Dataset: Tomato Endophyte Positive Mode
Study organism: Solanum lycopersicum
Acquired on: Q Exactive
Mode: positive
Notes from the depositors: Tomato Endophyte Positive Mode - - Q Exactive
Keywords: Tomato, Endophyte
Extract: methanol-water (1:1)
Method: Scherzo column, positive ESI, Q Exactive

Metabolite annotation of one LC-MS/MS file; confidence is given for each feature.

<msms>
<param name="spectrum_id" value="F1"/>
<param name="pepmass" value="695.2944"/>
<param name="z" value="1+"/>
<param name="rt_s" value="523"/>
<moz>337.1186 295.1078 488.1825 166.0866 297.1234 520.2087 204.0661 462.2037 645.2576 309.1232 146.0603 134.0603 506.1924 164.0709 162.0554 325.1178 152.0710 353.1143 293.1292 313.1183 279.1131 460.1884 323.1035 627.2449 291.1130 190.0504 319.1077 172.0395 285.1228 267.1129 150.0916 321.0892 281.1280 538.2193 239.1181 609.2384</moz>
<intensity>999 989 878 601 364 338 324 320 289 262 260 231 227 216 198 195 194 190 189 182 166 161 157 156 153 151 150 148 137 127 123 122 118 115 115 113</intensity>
<ann>"C19H17N2O4+" "C17H15N2O3+" "C27H26N3O6+" "C9H12NO2+" "C17H17N2O3+" "C28H30N3O7+ (loss of C7H13NO4)" "C11H10NO3+" "C26H28N3O5+" "C34H37N4O9+ (loss of CH6O2)" "C18H17N2O3+" "C9H8NO+" "C8H8NO+" "C27H28N3O7+ (loss of C8H15NO4)" "C9H10NO2+" "C9H8NO2+" "C18H17N2O4+" "C8H10NO2+" "C19H17N2O5+" "C18H17N2O2+" "C17H17N2O4+" "C17H15N2O2+" "C26H26N3O5+" "" "C34H35N4O8+ (loss of CH8O3)" "C18H15N2O2+" "C10H8NO3+" "C19H15N2O3+" "C10H6NO2+" "C16H17N2O3+" "C16H15N2O2+" "C9H12NO+" "C6H17N4O11+" "C17H17N2O2+" "C28H32N3O8+ (loss of C7H11NO3)" "C15H15N2O+" "C34H33N4O7+ (loss of CH10O4)"</ann>
</msms>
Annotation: Ion C35H43N4O11+, likely [M+H]+ of C35H42N4O11; structure open. Likely class: Tetrapyrroles and derivatives. (p = 0.92)

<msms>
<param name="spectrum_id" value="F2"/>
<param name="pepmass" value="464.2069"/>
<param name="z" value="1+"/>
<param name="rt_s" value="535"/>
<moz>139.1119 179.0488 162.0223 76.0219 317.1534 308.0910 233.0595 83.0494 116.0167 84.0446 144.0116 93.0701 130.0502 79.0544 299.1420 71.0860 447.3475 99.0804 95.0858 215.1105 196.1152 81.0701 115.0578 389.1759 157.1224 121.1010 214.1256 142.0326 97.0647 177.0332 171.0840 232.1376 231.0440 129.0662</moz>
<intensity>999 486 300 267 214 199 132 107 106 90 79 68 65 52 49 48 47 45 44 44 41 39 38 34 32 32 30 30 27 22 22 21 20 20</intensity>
<ann>"C9H15O+" "" "C5H8NO3S+" "C2H6NS+" "" "C10H18N3O6S+ (loss of C9H16O2)" "" "C5H7O+" "C4H6NOS+" "C4H6NO+" "" "" "C5H8NO3+" "" "" "" "" "" "" "" "C11H18NS+" "" "" "" "" "" "" "" "" "" "" "" "" ""</ann>
</msms>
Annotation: Tentative: 4-hydroxynonenal glutathione (C19H33N3O8S, [M+H]+), O=C(NCC(=O)O)C(CSC(CC=O)C(O)CCCCC)NC(=O)CCC(N)C(=O)O, or a close isomer. (Organic acids and derivatives / Carboxylic acids and derivatives)

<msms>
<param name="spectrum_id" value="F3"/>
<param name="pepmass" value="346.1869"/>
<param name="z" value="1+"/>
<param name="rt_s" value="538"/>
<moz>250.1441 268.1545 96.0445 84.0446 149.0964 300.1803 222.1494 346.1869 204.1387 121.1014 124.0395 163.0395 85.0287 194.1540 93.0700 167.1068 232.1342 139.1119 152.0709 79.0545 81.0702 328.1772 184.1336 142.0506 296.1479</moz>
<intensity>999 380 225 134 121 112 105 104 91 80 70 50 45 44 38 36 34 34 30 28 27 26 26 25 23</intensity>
<ann>"C14H20NO3+ (loss of C2H8O4)" "C14H22NO4+ (loss of C2H6O3)" "C5H6NO+" "C4H6NO+" "C10H13O+ (loss of C6H15NO6)" "C15H26NO5+ (loss of CH2O2)" "C13H20NO2+ (loss of C3H8O5)" "precursor" "C13H18NO+ (loss of C3H10O6)" "C9H13+" "C6H6NO2+" "C9H7O3+ (loss of C7H21NO4)" "C4H5O2+" "C12H20NO+ (loss of C4H8O6)" "" "" "" "" "" "" "" "" "" "" ""</ann>
</msms>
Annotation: Ion C16H28NO7+, likely [M+H]+ of C16H27NO7; structure open. Likely class: Carboxylic acids and derivatives. (p = 1.00)

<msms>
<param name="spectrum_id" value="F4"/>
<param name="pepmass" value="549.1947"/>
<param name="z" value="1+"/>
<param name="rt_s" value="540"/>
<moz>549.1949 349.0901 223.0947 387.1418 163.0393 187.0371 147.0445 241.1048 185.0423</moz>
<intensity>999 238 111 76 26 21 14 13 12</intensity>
<ann>"precursor" "C15H18NaO8+" "C10H16NaO4+" "C19H24NaO7+ (loss of C6H10O5)" "C9H7O3+" "C9H8NaO3+" "C9H7O2+" "C10H18NaO5+" "C6H10NaO5+"</ann>
</msms>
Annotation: Ion C25H34NaO12+, likely [M+Na]+ of C25H34O12; structure open. (p = 0.99)

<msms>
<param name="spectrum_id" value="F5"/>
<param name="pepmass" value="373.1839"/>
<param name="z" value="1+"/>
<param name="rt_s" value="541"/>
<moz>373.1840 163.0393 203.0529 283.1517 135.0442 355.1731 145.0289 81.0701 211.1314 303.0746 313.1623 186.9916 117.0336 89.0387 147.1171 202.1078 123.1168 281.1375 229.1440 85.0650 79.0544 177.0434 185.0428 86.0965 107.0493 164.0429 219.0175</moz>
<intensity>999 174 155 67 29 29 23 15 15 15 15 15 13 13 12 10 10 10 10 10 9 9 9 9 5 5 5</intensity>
<ann>"precursor" "C9H7O3+" "C6H12NaO6+ (loss of C10H18O2)" "C13H24NaO5+ (loss of C3H6O3)" "C8H7O2+" "C16H28NaO7+ (loss of H2O)" "C9H5O2+" "C6H9+" "C10H20NaO3+ (loss of C6H10O5)" "" "C14H26NaO6+ (loss of C2H4O2)" "" "C8H5O+" "C7H5+" "C11H15+" "" "C9H15+" "" "C12H21O4+ (loss of C4H9NaO4)" "C5H9O+" "C6H7+" "" "C6H10NaO5+ (loss of C10H20O3)" "" "" "" ""</ann>
</msms>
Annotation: Ion C16H30NaO8+, likely [M+Na]+ of C16H30O8; structure open. (p = 0.96)

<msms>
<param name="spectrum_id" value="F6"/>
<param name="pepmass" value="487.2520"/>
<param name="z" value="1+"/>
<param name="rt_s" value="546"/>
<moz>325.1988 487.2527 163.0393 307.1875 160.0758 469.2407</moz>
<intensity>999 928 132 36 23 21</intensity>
<ann>"C16H30NaO5+ (loss of C6H10O5)" "precursor" "C9H7O3+" "" "" ""</ann>
</msms>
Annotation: Ion C22H40NaO10+, likely [M+Na]+ of C22H40O10; structure open. (p = 0.96)

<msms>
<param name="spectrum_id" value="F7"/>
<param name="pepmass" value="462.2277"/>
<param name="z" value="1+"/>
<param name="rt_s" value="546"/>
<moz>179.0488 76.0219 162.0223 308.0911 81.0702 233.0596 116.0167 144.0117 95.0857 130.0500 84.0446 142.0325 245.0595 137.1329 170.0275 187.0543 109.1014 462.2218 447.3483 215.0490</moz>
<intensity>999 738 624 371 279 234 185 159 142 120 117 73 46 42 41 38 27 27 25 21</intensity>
<ann>"" "C2H6NS+" "C5H8NO3S+ from *C(CS)C(=O)NCC(=O)O" "C10H18N3O6S+ from *NC(CCC(=O)NC(CS)C(=O)NCC(=O)O)C(=O)O" "C6H9+" "" "C4H6NOS+" "C5H6NO2S+" "C7H11+" "C5H8NO3+" "C4H6NO+" "C6H8NOS+" "" "C10H17+" "C7H8NO2S+" "" "C8H13+" "" "" ""</ann>
</msms>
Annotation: Level 2: C20H35N3O7S | [M+H]+ | CCCCCCCCCC(=O)NC(CCC(=O)NC(CS)C(=O)NCC(=O)O)C(=O)O

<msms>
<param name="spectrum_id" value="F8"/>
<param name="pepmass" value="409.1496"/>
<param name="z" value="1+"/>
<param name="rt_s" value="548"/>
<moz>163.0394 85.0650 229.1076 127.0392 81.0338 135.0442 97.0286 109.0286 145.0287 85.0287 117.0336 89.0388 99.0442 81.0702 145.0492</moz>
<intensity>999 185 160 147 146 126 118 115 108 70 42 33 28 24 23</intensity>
<ann>"C9H7O3+" "C5H9O+" "C11H17O5+ (loss of C9H8O4)" "C6H7O3+" "C5H5O+" "C8H7O2+" "C5H5O2+" "C6H5O2+" "C9H5O2+" "C4H5O2+" "C8H5O+" "" "" "" ""</ann>
</msms>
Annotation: The ion is C20H25O9+. (p = 1.00)

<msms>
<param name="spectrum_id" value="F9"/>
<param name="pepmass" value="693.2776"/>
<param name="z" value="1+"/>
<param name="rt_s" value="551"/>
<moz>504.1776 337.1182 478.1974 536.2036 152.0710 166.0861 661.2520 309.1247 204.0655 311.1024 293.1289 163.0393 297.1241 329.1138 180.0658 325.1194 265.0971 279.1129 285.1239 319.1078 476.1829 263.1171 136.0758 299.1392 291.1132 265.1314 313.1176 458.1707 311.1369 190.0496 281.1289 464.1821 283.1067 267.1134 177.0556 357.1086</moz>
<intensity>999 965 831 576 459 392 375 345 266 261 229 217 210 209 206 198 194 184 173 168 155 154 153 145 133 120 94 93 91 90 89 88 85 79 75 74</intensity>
<ann>"C27H26N3O7+ (loss of C8H15NO4)" "C19H17N2O4+" "C26H28N3O6+" "C28H30N3O8+ (loss of C7H11NO3)" "C8H10NO2+" "C9H12NO2+" "C34H37N4O10+ (loss of CH4O)" "C18H17N2O3+" "C11H10NO3+" "C17H15N2O4+" "C18H17N2O2+" "C9H7O3+" "C17H17N2O3+" "C17H17N2O5+" "C9H10NO3+" "C18H17N2O4+" "C16H13N2O2+" "C17H15N2O2+" "C16H17N2O3+" "C19H15N2O3+" "C26H26N3O6+" "C17H15N2O+" "C8H10NO+" "C17H19N2O3+" "C18H15N2O2+" "C14H19NO4+•" "C17H17N2O4+" "C26H24N3O5+" "" "C10H8NO3+" "C17H17N2O2+" "C25H26N3O6+" "" "C16H15N2O2+" "C10H9O3+" "C18H17N2O6+"</ann>
</msms>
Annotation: Ion C35H41N4O11+, likely [M+H]+ of C35H40N4O11; structure open. Likely class: Tetrapyrroles and derivatives. (p = 0.91)

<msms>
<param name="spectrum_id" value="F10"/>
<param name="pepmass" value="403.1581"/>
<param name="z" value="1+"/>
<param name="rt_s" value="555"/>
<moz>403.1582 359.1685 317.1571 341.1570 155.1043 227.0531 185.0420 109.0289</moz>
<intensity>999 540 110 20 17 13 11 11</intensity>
<ann>"precursor" "C15H28NaO8+ (loss of CO2)" "C13H26NaO7+ (loss of C3H2O3)" "" "" "" "" ""</ann>
</msms>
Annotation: Ion C16H28NaO10+, likely [M+Na]+ of C16H28O10; structure open. (p = 0.99)

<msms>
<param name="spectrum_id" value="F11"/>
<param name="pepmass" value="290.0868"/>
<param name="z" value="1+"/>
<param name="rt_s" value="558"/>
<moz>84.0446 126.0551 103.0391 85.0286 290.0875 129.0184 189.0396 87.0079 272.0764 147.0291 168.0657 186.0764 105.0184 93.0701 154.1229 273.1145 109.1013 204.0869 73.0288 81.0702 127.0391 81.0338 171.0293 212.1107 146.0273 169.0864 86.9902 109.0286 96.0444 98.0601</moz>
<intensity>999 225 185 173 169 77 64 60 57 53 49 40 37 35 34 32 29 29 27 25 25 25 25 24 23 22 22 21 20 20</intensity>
<ann>"C4H6NO+" "C6H8NO2+ (loss of C5H8O6)" "C4H7O3+ (loss of C7H9NO5)" "C4H5O2+" "precursor" "C5H5O4+ (loss of C6H11NO4)" "C7H9O6+ (loss of C4H7NO2)" "C3H3O3+" "C11H14NO7+ (loss of H2O)" "C5H7O5+ (loss of C6H9NO3)" "C8H10NO3+ (loss of C3H6O5)" "" "" "" "" "" "" "" "" "" "" "" "" "" "" "" "" "" "" ""</ann>
</msms>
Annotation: The ion is C11H16NO8+. (p = 0.98)

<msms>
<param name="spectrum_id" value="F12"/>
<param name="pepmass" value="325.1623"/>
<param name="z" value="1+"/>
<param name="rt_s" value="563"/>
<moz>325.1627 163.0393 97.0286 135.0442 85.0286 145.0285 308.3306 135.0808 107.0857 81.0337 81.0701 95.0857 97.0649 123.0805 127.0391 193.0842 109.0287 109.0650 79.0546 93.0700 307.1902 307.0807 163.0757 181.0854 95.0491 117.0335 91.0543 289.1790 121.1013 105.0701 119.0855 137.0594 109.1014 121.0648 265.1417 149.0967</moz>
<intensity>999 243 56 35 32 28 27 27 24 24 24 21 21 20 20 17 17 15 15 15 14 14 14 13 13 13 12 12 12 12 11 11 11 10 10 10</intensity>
<ann>"precursor" "C9H7O3+ (loss of C6H19NaO3)" "C5H5O2+" "C8H7O2+ (loss of C7H19NaO4)" "C4H5O2+" "C9H5O2+ (loss of C6H21NaO4)" "" "C9H11O+ (loss of C6H15NaO5)" "C8H11+" "C5H5O+" "C6H9+" "C7H11+" "C6H9O+" "C8H11O+" "C6H7O3+ (loss of C9H19NaO3)" "C9H14NaO3+ (loss of C6H12O3)" "C6H5O2+" "C7H9O+" "C6H7+" "C7H9+" "" "" "C10H11O2+ (loss of C5H15NaO4)" "C10H13O3+ (loss of C5H13NaO3)" "C6H7O+" "C8H5O+" "C7H7+" "" "C9H13+" "C8H9+" "C9H11+" "C8H9O2+ (loss of C7H17NaO4)" "C8H13+" "C8H9O+" "C13H22NaO4+ (loss of C2H4O2)" "C10H13O+ (loss of C5H13NaO5)"</ann>
</msms>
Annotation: The ion is C15H26NaO6+. Another ion of the same compound would help confirm this. (p = 0.93)

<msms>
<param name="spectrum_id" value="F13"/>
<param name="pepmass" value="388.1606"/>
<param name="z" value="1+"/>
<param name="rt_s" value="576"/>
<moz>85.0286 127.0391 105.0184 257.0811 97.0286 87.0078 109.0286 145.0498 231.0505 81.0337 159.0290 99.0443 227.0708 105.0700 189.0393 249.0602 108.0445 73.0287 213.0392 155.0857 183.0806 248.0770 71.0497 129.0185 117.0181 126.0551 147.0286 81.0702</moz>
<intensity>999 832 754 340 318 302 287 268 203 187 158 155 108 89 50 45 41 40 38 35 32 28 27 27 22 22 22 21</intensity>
<ann>"C4H5O2+" "C6H7O3+" "C3H5O4+" "C15H13O4+ (loss of C2H13NO5)" "C5H5O2+" "C3H3O3+" "C6H5O2+" "C6H9O4+" "C9H11O7+ (loss of C8H15NO2)" "C5H5O+" "C6H7O5+" "C5H7O2+" "C14H11O3+ (loss of C3H15NO6)" "C8H9+" "C7H9O6+ (loss of C10H17NO3)" "C9H13O8+ (loss of C8H13NO)" "" "C3H5O2+" "" "" "" "" "" "" "" "" "" ""</ann>
</msms>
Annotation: Ion C17H26NO9+, likely [M+NH4]+ of C17H22O9; structure open. Likely class: Organooxygen compounds. (p = 0.98).
Possible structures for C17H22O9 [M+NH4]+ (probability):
  15% O=C(O)CC(=O)OCC1OC(OCCc2ccccc2)C(O)C(O)C1O (in silico)
  85% none of these

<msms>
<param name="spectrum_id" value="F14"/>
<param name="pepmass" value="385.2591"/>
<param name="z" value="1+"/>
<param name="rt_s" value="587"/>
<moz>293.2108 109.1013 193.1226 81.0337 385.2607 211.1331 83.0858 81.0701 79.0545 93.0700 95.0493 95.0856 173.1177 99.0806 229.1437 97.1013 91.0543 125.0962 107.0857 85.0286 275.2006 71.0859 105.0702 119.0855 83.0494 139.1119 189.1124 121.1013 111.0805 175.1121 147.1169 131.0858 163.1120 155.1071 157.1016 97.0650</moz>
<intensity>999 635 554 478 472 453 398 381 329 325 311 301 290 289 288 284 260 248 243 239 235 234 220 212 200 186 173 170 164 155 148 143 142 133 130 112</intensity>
<ann>"C18H29O3+ (loss of C3H8O3)" "C8H13+" "C12H17O2+ (loss of C9H20O4)" "C5H5O+" "precursor" "C12H19O3+ (loss of C9H18O3)" "C6H11+" "C6H9+" "C6H7+" "C7H9+" "C6H7O+" "C7H11+" "C9H17O3+" "C6H11O+" "C12H21O4+ (loss of C9H16O2)" "C7H13+" "C7H7+" "C8H13O+" "C8H11+" "C4H5O2+" "C18H27O2+ (loss of C3H10O4)" "C5H11+" "C8H9+" "C9H11+" "C5H7O+" "C9H15O+" "C9H17O4+ (loss of C12H20O2)" "C9H13+" "C7H11O+" "C12H15O+" "C11H15+" "C10H11+" "C11H15O+" "C9H15O2+" "C12H13+" "C6H9O+"</ann>
</msms>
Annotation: The ion is C21H37O6+. (p = 0.98)

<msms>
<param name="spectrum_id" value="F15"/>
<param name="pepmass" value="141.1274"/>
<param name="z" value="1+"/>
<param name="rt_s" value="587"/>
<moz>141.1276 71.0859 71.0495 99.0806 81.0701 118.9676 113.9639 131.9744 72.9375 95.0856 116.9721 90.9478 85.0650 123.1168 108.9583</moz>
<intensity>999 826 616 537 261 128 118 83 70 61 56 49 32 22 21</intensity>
<ann>"precursor" "C5H11+ (loss of C4H6O)" "C4H7O+ (loss of C5H10)" "C6H11O+ (loss of C3H6)" "C6H9+ (loss of C3H8O)" "" "" "" "" "C7H11+ (loss of C2H6O)" "" "" "" "" ""</ann>
</msms>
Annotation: Ion C9H17O+, likely [M+H]+ of C9H16O; structure open. (p = 0.74).
Possible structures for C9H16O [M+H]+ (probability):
  10% 1-Nonen-4-one, C=CCC(=O)CCCCC
  90% none of these

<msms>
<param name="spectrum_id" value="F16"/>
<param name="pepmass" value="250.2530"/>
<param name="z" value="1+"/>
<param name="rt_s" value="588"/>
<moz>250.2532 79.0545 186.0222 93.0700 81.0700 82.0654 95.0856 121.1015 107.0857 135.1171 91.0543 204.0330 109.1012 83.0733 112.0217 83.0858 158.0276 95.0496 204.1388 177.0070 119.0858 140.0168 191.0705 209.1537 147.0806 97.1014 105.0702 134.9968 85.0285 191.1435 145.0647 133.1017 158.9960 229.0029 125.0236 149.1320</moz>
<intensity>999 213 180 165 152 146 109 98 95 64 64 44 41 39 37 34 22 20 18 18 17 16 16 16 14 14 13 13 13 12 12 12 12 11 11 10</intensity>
<ann>"precursor" "C6H7+ (loss of C11H25N)" "" "C7H9+ (loss of C10H23N)" "C6H9+ (loss of C11H23N)" "C5H8N+ (loss of C12H24)" "C7H11+ (loss of C10H21N)" "C9H13+ (loss of C8H19N)" "C8H11+ (loss of C9H21N)" "C10H15+ (loss of C7H17N)" "C7H7+ (loss of C10H25N)" "" "C8H13+ (loss of C9H19N)" "" "" "C6H11+ (loss of C11H21N)" "" "" "" "" "C9H11+ (loss of C8H21N)" "" "" "" "" "C7H13+ (loss of C10H19N)" "C8H9+ (loss of C9H23N)" "" "" "" "" "C10H13+ (loss of C7H19N)" "" "" "" "C11H17+ (loss of C6H15N)"</ann>
</msms>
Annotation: The ion is C17H32N+. Possibly formed in the source. (p = 0.99)

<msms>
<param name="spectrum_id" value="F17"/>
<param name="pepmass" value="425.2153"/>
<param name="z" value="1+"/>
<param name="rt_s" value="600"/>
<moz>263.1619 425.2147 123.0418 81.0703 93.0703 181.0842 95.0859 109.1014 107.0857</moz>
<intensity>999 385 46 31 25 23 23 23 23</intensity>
<ann>"C14H24NaO3+ (loss of C6H10O5)" "precursor" "C5H8NaO2+" "" "" "" "" "" ""</ann>
</msms>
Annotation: Ion C20H34NaO8+, likely [M+Na]+ of C20H34O8; structure open. (p = 0.97)

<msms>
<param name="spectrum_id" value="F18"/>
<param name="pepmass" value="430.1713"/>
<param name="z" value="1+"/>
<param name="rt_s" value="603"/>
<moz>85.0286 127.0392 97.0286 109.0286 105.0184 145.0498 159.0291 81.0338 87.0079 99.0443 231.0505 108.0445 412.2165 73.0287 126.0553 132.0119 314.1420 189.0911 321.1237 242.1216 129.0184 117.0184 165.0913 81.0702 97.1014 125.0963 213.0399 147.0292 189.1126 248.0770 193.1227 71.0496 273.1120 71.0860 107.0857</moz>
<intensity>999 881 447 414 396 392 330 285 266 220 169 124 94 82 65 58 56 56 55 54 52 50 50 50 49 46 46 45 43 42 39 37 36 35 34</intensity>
<ann>"C4H5O2+" "C6H7O3+" "C5H5O2+" "C6H5O2+" "C3H5O4+" "C6H9O4+" "C6H7O5+" "C5H5O+" "C3H3O3+" "C5H7O2+" "C9H11O7+ (loss of C10H17NO3)" "" "" "C3H5O2+" "" "" "" "C12H13O2+" "" "" "C5H5O4+" "C4H5O4+" "C10H13O2+" "C6H9+" "C7H13+" "C8H13O+" "C9H9O6+" "C5H7O5+" "C9H17O4+" "C9H14NO7+ (loss of C10H14O3)" "" "" "" "" ""</ann>
</msms>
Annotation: Ion C19H28NO10+, likely [M+NH4]+ of C19H24O10; structure open. (p = 0.96).
Possible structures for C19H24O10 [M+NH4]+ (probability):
  26% C=CCc1ccc(OC2OC(COC(=O)CC(=O)O)C(O)C(O)C2O)c(OC)c1
  74% none of these
